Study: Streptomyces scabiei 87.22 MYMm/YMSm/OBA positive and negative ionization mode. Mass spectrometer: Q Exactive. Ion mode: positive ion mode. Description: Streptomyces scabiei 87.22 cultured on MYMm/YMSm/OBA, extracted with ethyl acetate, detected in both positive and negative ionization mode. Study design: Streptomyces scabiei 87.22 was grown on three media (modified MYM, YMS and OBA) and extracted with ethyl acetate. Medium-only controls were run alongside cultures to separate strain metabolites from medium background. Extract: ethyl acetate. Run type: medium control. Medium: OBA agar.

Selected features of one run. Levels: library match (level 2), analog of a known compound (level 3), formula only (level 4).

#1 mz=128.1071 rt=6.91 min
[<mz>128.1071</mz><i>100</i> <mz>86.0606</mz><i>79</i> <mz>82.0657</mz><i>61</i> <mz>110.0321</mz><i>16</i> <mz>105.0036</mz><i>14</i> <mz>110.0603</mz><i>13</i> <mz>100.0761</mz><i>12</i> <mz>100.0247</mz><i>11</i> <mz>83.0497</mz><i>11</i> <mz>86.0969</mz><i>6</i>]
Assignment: Composition C7H14NO+; not identified further.
Annotated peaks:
82.0657 C5H8N+ loss of C2H6O
83.0497 C5H7O+ loss of C2H7N
86.0606 C4H8NO+ loss of C3H6
86.0969 C5H12N+ loss of C2H2O
100.0761 C5H10NO+ loss of C2H4
128.1071 precursor

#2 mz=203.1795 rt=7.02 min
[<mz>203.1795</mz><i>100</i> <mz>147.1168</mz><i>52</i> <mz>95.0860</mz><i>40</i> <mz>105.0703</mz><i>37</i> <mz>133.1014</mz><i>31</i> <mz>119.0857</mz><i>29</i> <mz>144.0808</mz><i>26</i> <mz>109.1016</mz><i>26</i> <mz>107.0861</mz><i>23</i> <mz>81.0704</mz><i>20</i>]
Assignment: Level 4: C15H23+.
Annotated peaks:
81.0704 C6H9+
95.0860 C7H11+
105.0703 C8H9+ loss of C7H14
107.0861 C8H11+ loss of C7H12
109.1016 C8H13+ loss of C7H10
119.0857 C9H11+ loss of C6H12
133.1014 C10H13+ loss of C5H10
147.1168 C11H15+ loss of C4H8
203.1795 precursor

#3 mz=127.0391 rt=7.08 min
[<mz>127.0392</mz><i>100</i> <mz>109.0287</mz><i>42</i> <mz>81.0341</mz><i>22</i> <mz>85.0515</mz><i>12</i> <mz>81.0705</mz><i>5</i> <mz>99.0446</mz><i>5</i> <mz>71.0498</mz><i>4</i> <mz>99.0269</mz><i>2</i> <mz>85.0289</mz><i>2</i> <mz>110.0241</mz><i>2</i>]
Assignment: Composition C6H7O3+; not identified further.
Annotated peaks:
71.0498 C4H7O+ loss of C2O2
81.0341 C5H5O+ loss of CH2O2
85.0289 C4H5O2+ loss of C2H2O
99.0446 C5H7O2+ loss of CO
109.0287 C6H5O2+ loss of H2O
127.0392 precursor

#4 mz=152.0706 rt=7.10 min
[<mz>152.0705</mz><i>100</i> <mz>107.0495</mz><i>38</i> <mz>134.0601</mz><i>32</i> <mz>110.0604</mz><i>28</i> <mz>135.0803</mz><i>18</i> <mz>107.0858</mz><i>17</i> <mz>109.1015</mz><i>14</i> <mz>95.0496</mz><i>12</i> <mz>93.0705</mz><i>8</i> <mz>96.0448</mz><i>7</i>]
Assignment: Composition C8H10NO2+; not identified further.
Annotated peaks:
93.0705 C7H9+ loss of CHNO2
95.0496 C6H7O+ loss of C2H3NO
96.0448 C5H6NO+ loss of C3H4O
107.0495 C7H7O+ loss of CH3NO
110.0604 C6H8NO+ loss of C2H2O
134.0601 C8H8NO+ loss of H2O
152.0705 precursor

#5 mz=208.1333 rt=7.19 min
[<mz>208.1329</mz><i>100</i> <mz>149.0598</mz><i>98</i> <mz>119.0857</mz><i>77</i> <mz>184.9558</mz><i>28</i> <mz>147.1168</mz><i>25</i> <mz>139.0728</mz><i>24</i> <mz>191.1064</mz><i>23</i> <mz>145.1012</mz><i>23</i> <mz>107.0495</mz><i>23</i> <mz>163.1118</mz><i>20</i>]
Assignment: Composition C12H18NO2+; not identified further.
Annotated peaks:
107.0495 C7H7O+
119.0857 C9H11+ loss of C3H7NO2
145.1012 C11H13+ loss of CH5NO2
147.1168 C11H15+ loss of CH3NO2
149.0598 C9H9O2+ loss of C3H9N
163.1118 C11H15O+ loss of CH3NO
191.1064 C12H15O2+ loss of NH3
208.1329 precursor

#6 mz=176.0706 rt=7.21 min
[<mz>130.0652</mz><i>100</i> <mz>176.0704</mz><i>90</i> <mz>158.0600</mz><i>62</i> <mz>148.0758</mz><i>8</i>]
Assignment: C10H10NO2+; most likely C10H9NO2 as [M+H]+. No structure assigned.
Annotated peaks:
130.0652 C9H8N+ loss of CH2O2
148.0758 C9H10NO+ loss of CO
158.0600 C10H8NO+ loss of H2O
176.0704 precursor

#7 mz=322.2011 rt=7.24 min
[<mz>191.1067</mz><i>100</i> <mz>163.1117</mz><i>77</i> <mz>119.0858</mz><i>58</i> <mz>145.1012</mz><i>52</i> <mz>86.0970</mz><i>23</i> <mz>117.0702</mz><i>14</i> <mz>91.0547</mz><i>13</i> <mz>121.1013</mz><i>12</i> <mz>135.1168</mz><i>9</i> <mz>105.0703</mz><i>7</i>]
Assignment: Neutral formula C18H27NO4 ([M+H]+); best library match CFA-L-isoleucine, SMILES CCC1C=C(C(=O)NC(C(=O)O)C(C)CC)C2CCC(=O)C2C1. Alternative with the same formula: CCC1CC2C(=O)CCC2C(C(=O)N=C(C(=O)O)C(C)CC)C1.
Annotated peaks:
86.0970 C5H12N+
91.0547 C7H7+
105.0703 C8H9+
117.0702 C9H9+
119.0858 C9H11+
121.1013 C9H13+
135.1168 C10H15+
145.1012 C11H13+
163.1117 C11H15O+
191.1067 C12H15O2+

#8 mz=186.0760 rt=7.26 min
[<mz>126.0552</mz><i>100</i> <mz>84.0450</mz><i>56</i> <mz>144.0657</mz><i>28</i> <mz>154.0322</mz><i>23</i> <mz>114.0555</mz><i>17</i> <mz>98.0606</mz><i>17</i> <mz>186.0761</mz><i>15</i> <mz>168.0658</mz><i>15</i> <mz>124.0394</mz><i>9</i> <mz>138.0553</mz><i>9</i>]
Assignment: Composition C8H12NO4+; not identified further.
Annotated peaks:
84.0450 C4H6NO+
98.0606 C5H8NO+ loss of C3H4O3
114.0555 C5H8NO2+ loss of C3H4O2
124.0394 C6H6NO2+ loss of C2H6O2
126.0552 C6H8NO2+ loss of C2H4O2
138.0553 C7H8NO2+ loss of CH4O2
144.0657 C6H10NO3+ loss of C2H2O
168.0658 C8H10NO3+ loss of H2O
186.0761 precursor
Candidates, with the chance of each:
CC(=O)NC1C2OCC(O2)C(O)C1O as [M+H-H2O]+: 0.06
N-acetylglucosamine, CC(=O)NC1C(O)OC(CO)C(O)C1O as [M+H-2H2O]+: 0.05
CC(=O)NC1=CC(O)C(CO)OC1O as [M+H-H2O]+: 0.03
something else: 0.86

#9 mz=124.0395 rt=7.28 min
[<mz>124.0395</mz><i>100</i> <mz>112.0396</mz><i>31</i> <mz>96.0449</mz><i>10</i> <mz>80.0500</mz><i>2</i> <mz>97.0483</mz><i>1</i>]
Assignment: Composition C6H6NO2+; not identified further.
Annotated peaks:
80.0500 C5H6N+ loss of CO2
96.0449 C5H6NO+ loss of CO
124.0395 precursor

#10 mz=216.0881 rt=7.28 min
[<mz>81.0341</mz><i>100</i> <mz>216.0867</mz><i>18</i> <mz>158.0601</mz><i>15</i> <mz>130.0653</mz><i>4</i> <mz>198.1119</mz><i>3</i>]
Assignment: Composition C10H10N5O+; not identified further.
Annotated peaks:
81.0341 C5H5O+
216.0867 precursor

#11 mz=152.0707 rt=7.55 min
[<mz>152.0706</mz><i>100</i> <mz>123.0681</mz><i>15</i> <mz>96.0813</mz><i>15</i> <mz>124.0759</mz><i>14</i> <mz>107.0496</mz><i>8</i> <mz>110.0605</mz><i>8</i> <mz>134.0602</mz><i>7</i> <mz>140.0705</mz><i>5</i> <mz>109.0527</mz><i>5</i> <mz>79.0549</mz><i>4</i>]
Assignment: Composition C8H10NO2+; not identified further.
Annotated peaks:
79.0549 C6H7+ loss of C2H3NO2
96.0813 C6H10N+ loss of C2O2
107.0496 C7H7O+ loss of CH3NO
109.0527 C6H7NO+•
110.0605 C6H8NO+ loss of C2H2O
123.0681 C7H9NO+•
124.0759 C7H10NO+ loss of CO
134.0602 C8H8NO+ loss of H2O
152.0706 precursor

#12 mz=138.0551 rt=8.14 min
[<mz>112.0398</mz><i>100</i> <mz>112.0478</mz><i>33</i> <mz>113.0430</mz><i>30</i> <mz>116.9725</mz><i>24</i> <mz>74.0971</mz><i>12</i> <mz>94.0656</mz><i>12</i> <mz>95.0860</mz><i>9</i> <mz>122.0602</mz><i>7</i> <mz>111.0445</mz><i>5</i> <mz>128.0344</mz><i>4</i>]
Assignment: Composition C7H8NO2+; not identified further.
Annotated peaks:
94.0656 C6H8N+ loss of CO2
111.0445 C6H7O2+ loss of HCN
112.0398 C5H6NO2+ loss of C2H2

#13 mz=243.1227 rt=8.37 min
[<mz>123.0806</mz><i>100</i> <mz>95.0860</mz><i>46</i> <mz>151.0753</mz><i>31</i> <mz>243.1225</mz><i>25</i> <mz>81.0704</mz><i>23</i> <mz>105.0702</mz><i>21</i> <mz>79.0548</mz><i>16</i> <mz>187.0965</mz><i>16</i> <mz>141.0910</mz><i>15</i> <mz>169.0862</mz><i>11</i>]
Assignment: Composition C12H19O5+; not identified further.
Annotated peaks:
79.0548 C6H7+
81.0704 C6H9+
95.0860 C7H11+
105.0702 C8H9+
123.0806 C8H11O+
141.0910 C8H13O2+
151.0753 C9H11O2+ loss of C3H8O3
169.0862 C9H13O3+ loss of C3H6O2
187.0965 C9H15O4+ loss of C3H4O
243.1225 precursor

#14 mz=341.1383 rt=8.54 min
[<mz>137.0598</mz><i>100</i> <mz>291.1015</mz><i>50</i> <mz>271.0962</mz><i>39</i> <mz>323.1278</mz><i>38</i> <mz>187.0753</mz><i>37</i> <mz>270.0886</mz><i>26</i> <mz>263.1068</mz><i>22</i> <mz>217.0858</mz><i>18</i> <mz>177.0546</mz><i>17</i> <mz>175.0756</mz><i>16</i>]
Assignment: Composition C20H21O5+; not identified further.
Annotated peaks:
137.0598 C8H9O2+
175.0756 C11H11O2+
177.0546 C10H9O3+
187.0753 C12H11O2+
217.0858 C13H13O3+
263.1068 C18H15O2+ loss of C2H6O3
270.0886 C16H14O4+•
271.0962 C16H15O4+ loss of C4H6O
291.1015 C19H15O3+ loss of CH6O2
323.1278 C20H19O4+ loss of H2O

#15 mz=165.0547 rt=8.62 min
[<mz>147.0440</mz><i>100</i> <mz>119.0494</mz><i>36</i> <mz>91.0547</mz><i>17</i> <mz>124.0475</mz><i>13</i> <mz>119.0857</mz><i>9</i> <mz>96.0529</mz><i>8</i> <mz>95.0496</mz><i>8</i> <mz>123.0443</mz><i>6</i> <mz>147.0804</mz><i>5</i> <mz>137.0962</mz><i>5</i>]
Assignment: Composition C9H9O3+; not identified further.
Annotated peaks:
91.0547 C7H7+ loss of C2H2O3
95.0496 C6H7O+ loss of C3H2O2
119.0494 C8H7O+ loss of CH2O2
123.0443 C7H7O2+ loss of C2H2O
147.0440 C9H7O2+ loss of H2O

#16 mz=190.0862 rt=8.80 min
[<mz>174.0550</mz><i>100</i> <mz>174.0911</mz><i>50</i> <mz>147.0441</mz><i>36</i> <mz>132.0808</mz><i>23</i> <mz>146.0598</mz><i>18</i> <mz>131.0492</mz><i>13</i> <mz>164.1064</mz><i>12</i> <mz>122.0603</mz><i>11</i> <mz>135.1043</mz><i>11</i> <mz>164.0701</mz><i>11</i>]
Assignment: Composition C11H12NO2+; not identified further.
Annotated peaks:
122.0603 C7H8NO+ loss of C4H4O
131.0492 C9H7O+ loss of C2H5NO
132.0808 C9H10N+ loss of C2H2O2
146.0598 C9H8NO+ loss of C2H4O
147.0441 C9H7O2+ loss of C2H5N
164.0701 C9H10NO2+ loss of C2H2
174.0550 C10H8NO2+ loss of CH4

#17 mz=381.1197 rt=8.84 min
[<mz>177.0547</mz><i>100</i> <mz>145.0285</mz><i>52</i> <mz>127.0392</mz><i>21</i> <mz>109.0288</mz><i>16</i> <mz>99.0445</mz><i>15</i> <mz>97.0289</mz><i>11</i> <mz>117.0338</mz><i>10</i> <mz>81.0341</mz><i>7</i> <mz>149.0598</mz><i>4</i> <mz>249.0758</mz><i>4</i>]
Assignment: Composition C18H21O9+; not identified further. Class: Cinnamic acids and derivatives.
Annotated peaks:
81.0341 C5H5O+
97.0289 C5H5O2+
99.0445 C5H7O2+
109.0288 C6H5O2+
117.0338 C8H5O+
127.0392 C6H7O3+
145.0285 C9H5O2+
177.0547 C10H9O3+
Candidates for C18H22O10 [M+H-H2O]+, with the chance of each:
COc1cc(C=CC(=O)OCC2OC(O)C(O)C(OC(C)=O)C2O)ccc1O (in silico): 0.09
COc1cc(C=CC(=O)OC2C(O)OC(CO)C(O)C2OC(C)=O)ccc1O: 0.05
COc1cc(C=CC(=O)OCC2OC(O)C(O)C(O)C2OC(C)=O)ccc1O (in silico): 0.03
something else: 0.83

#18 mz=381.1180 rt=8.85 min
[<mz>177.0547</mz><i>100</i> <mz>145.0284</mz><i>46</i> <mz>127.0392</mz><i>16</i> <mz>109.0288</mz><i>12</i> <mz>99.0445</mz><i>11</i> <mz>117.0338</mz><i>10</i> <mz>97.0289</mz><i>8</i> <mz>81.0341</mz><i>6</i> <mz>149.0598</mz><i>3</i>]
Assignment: Composition C18H21O9+; not identified further. Class: Cinnamic acids and derivatives.
Annotated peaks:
81.0341 C5H5O+
97.0289 C5H5O2+
99.0445 C5H7O2+
109.0288 C6H5O2+
117.0338 C8H5O+
127.0392 C6H7O3+
145.0284 C9H5O2+
177.0547 C10H9O3+

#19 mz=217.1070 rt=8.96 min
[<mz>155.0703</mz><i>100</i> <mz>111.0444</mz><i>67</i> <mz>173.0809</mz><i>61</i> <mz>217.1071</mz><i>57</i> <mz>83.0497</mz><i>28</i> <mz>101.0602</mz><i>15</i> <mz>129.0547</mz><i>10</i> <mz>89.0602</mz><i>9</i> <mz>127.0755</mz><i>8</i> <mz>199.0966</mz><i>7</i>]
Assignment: Composition C10H17O5+; not identified further.
Annotated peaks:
83.0497 C5H7O+
89.0602 C4H9O2+
101.0602 C5H9O2+
111.0444 C6H7O2+
127.0755 C7H11O2+ loss of C3H6O3
129.0547 C6H9O3+ loss of C4H8O2
155.0703 C8H11O3+ loss of C2H6O2
173.0809 C8H13O4+ loss of C2H4O
199.0966 C10H15O4+ loss of H2O
217.1071 precursor

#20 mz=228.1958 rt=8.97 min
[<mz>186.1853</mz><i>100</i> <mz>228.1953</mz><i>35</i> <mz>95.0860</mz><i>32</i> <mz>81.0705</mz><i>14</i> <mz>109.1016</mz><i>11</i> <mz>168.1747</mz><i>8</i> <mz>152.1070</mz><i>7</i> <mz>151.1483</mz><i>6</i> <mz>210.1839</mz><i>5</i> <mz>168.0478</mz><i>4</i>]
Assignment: C13H26NO2+; most likely C13H25NO2 as [M+H]+. No structure assigned.
Annotated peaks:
81.0705 C6H9+
95.0860 C7H11+
109.1016 C8H13+
151.1483 C11H19+ loss of C2H7NO2
168.1747 C11H22N+ loss of C2H4O2
186.1853 C11H24NO+ loss of C2H2O
228.1953 precursor
Candidates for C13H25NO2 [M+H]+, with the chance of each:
N-(9-methyl-8-oxodecyl)acetamide, CC(=O)NCCCCCCCC(=O)C(C)C: 0.14
N-(10-oxoundecyl)acetamide, CC(=O)CCCCCCCCCNC(C)=O: 0.13
CCCC(O)CC1CCCC(CC(C)=O)N1: 0.12
N-(8-oxoundecyl)acetamide, CCCC(=O)CCCCCCCNC(C)=O: 0.04
something else: 0.57

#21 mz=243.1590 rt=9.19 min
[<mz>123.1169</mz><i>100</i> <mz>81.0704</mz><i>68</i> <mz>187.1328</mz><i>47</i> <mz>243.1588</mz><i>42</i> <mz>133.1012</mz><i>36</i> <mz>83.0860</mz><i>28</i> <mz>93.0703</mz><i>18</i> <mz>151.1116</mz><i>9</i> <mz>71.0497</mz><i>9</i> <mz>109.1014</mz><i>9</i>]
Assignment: C13H23O4+; most likely C13H22O4 as [M+H]+. No structure assigned.
Annotated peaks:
71.0497 C4H7O+
81.0704 C6H9+
83.0860 C6H11+
93.0703 C7H9+
109.1014 C8H13+
123.1169 C9H15+
133.1012 C10H13+
151.1116 C10H15O+ loss of C3H8O3
187.1328 C10H19O3+ loss of C3H4O
243.1588 precursor

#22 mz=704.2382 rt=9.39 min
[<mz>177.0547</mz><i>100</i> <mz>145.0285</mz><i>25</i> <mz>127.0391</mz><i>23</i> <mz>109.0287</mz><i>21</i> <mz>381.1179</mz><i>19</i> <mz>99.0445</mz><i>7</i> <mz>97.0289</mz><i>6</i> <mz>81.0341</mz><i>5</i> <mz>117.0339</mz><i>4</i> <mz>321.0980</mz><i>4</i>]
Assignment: C30H42NO18+; most likely C30H38O18 as [M+NH4]+. No structure assigned. Class: Carboxylic acids and derivatives.
Annotated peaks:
81.0341 C5H5O+
97.0289 C5H5O2+
99.0445 C5H7O2+
109.0287 C6H5O2+
127.0391 C6H7O3+
145.0285 C9H5O2+
177.0547 C10H9O3+
381.1179 C18H21O9+
Candidates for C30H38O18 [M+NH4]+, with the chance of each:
COc1cc(C=CC(=O)OCC2OC(COC(C)=O)(OC3OC(COC(C)=O)C(OC(C)=O)C(O)C3OC(C)=O)C(O)C2O)ccc1O: 0.08
COc1cc(C=CC(=O)OC2C(O)C(CO)OC2(COC(C)=O)OC2OC(COC(C)=O)C(O)C(OC(C)=O)C2OC(C)=O)ccc1O: 0.06
COc1cc(C=CC(=O)OC2C(O)C(CO)OC2(COC(C)=O)OC2OC(COC(C)=O)C(OC(C)=O)C(OC(C)=O)C2O)ccc1O (in silico): 0.04
something else: 0.82

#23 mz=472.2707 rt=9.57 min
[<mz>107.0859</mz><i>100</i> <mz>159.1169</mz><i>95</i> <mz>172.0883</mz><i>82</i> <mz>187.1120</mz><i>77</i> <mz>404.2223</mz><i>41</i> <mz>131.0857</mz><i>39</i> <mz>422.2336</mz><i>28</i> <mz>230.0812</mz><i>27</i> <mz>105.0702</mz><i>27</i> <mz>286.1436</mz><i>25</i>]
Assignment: Composition C27H38NO6+; not identified further.
Annotated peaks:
105.0702 C8H9+
107.0859 C8H11+
131.0857 C10H11+
159.1169 C12H15+
172.0883 C12H12O+•
187.1120 C13H15O+
230.0812 C13H12NO3+
286.1436 C17H20NO3+
404.2223 C26H30NO3+ loss of CH8O3
422.2336 C26H32NO4+ loss of CH6O2

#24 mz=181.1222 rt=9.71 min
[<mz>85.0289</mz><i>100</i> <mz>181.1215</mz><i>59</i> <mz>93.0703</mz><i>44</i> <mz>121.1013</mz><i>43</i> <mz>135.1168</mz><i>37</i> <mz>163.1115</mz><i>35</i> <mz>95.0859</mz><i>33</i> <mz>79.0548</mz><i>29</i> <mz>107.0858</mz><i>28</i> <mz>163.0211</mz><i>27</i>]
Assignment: Composition C11H17O2+; not identified further.
Annotated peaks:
79.0548 C6H7+
85.0289 C4H5O2+ loss of C7H12
93.0703 C7H9+ loss of C4H8O2
95.0859 C7H11+ loss of C4H6O2
107.0858 C8H11+ loss of C3H6O2
121.1013 C9H13+ loss of C2H4O2
135.1168 C10H15+ loss of CH2O2
163.1115 C11H15O+ loss of H2O
181.1215 precursor

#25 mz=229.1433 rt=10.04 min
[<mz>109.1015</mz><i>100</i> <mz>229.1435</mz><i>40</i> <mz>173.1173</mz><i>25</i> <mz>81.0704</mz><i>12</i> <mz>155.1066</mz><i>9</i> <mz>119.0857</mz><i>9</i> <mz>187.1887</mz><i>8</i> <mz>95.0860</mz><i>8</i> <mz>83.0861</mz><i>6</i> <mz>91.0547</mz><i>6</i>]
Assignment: C12H21O4+; most likely C12H20O4 as [M+H]+. No structure assigned.
Annotated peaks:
81.0704 C6H9+
83.0861 C6H11+
91.0547 C7H7+
95.0860 C7H11+
109.1015 C8H13+
119.0857 C9H11+
155.1066 C9H15O2+ loss of C3H6O2
173.1173 C9H17O3+ loss of C3H4O
229.1435 precursor

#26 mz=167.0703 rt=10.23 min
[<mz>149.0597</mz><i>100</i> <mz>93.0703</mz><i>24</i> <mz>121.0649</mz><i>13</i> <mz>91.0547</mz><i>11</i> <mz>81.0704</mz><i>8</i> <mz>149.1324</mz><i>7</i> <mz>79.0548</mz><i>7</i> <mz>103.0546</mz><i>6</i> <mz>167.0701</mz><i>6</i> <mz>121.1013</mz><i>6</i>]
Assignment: Composition C9H11O3+; not identified further.
Annotated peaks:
79.0548 C6H7+ loss of C3H4O3
81.0704 C6H9+ loss of C3H2O3
91.0547 C7H7+ loss of C2H4O3
93.0703 C7H9+ loss of C2H2O3
103.0546 C8H7+ loss of CH2O2 + H2O
121.0649 C8H9O+ loss of CH2O2
149.0597 C9H9O2+ loss of H2O
167.0701 precursor

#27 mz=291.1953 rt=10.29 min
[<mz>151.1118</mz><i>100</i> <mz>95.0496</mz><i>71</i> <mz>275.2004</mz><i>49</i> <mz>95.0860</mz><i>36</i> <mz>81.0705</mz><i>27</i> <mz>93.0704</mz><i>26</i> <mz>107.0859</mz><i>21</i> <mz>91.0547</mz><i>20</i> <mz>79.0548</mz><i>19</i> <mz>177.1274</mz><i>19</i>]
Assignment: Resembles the [M+H-H2O]+ spectrum of FA 18:3;O2 (m/z 293.2111); the precursor differs by -H2. That gives C18H27O3+. The scaffold is a hypothesis.
Annotated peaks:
79.0548 C6H7+
81.0705 C6H9+
91.0547 C7H7+
93.0704 C7H9+
95.0496 C6H7O+
95.0860 C7H11+
107.0859 C8H11+
177.1274 C12H17O+

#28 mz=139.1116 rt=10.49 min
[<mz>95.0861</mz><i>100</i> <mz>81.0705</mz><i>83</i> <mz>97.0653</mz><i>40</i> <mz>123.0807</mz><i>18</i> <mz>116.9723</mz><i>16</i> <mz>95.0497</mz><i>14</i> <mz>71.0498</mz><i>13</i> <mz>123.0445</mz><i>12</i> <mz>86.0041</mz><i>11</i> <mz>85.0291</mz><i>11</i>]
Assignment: Composition C9H15O+; not identified further.
Annotated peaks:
71.0498 C4H7O+ loss of C5H8
81.0705 C6H9+ loss of C3H6O
95.0497 C6H7O+ loss of C3H8
95.0861 C7H11+ loss of C2H4O
97.0653 C6H9O+ loss of C3H6
123.0807 C8H11O+ loss of CH4

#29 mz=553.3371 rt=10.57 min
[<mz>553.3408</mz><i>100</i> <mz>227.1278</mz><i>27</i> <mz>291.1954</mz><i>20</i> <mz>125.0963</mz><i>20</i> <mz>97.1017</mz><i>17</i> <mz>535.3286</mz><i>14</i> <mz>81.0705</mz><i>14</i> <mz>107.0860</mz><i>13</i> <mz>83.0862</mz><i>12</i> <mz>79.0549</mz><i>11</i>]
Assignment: Precursor ion composition C30H49O9+; no structure assigned.
Annotated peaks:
79.0549 C6H7+
81.0705 C6H9+
83.0862 C6H11+
97.1017 C7H13+
107.0860 C8H11+
125.0963 C8H13O+
227.1278 C12H19O4+
291.1954 C18H27O3+
535.3286 C30H47O8+ loss of H2O
553.3408 precursor

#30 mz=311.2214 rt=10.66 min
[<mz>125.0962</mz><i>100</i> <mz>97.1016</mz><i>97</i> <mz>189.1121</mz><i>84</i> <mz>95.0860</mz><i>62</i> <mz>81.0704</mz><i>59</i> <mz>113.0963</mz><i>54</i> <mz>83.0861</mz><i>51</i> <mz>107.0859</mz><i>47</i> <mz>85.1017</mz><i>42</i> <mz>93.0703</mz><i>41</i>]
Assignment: Composition C18H31O4+; not identified further.
Annotated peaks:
81.0704 C6H9+
83.0861 C6H11+
85.1017 C6H13+
93.0703 C7H9+
95.0860 C7H11+
97.1016 C7H13+
107.0859 C8H11+
113.0963 C7H13O+
125.0962 C8H13O+
189.1121 C9H17O4+
